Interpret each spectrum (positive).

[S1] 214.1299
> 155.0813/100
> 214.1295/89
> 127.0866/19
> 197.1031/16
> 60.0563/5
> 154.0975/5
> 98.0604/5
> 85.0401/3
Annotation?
The ion is C8H16N5O2+. Class: Carboxylic acids and derivatives. Confidence 1.00. Energy setting: 30.
Assigned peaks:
- 214.1295: C8H16N5O2+ (precursor)
- 197.1031: C8H13N4O2+ (NH3 lost)
- 155.0813: C7H11N2O2+ (CH5N3 lost)
- 154.0975: C7H12N3O+ (CH4N2O lost)
- 127.0866: C6H11N2O+ (C2H5N3O lost)
- 98.0604: C5H8NO+ (C3H8N4O lost)

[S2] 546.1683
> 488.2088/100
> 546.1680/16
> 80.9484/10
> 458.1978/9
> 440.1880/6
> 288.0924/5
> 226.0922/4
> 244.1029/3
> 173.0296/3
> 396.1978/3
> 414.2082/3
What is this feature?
Unknown. Energy setting: 30.

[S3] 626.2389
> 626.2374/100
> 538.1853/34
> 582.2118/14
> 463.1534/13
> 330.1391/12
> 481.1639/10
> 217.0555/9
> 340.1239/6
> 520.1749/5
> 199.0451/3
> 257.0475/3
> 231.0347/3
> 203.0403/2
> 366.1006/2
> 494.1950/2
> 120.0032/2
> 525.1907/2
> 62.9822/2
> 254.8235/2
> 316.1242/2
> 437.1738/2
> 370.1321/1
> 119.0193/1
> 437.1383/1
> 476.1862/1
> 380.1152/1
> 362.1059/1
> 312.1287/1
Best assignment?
No confident match or formula. Energy setting: 30.

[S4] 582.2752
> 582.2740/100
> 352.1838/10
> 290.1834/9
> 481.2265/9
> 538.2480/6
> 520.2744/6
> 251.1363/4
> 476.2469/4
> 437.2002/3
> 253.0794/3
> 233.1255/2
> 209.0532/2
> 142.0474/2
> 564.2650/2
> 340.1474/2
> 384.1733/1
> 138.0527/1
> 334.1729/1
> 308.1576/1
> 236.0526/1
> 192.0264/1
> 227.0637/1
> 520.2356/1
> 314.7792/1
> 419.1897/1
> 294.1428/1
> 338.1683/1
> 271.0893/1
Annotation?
Likely formula C24H41N5O10 ([M+Na]+, ion C24H41N5NaO10+). Class: Polypeptides. Confidence 1.00. Energy setting: 30.
Assigned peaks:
- 582.2740: C24H41N5NaO10+ (precursor)
- 564.2650: C24H39N5NaO9+ (H2O lost)
- 538.2480: C22H37N5NaO9+ (C2H4O lost)
- 520.2744: C23H39N5NaO7+ (CH2O3 lost)
- 481.2265: C20H34N4NaO8+ (C4H7NO2 lost)
- 476.2469: C20H39NNaO10+ (C4H2N4 lost)
- 437.2002: C18H30N4NaO7+ (C6H11NO3 lost)
- 338.1683: C14H25N3NaO5+
- 334.1729: C12H24N5O6+
- 294.1428: C12H21N3NaO4+
- 271.0893: C6H15N4O8+
- 253.0794: C9H14N2NaO5+
- 251.1363: C11H20N2NaO3+
- 236.0526: C9H11NNaO5+
- 227.0637: C7H12N2NaO5+
- 209.0532: C7H10N2NaO4+
- 192.0264: C7H7NNaO4+
- 142.0474: C4H9NNaO3+
- 138.0527: C5H9NNaO2+

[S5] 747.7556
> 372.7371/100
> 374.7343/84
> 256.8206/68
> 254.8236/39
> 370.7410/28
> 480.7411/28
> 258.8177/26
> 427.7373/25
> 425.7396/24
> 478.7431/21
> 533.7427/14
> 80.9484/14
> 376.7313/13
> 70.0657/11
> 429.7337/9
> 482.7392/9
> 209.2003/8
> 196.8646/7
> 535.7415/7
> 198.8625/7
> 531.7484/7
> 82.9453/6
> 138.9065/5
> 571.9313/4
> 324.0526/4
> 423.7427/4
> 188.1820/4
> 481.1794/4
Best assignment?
Unassigned. Energy setting: 30.
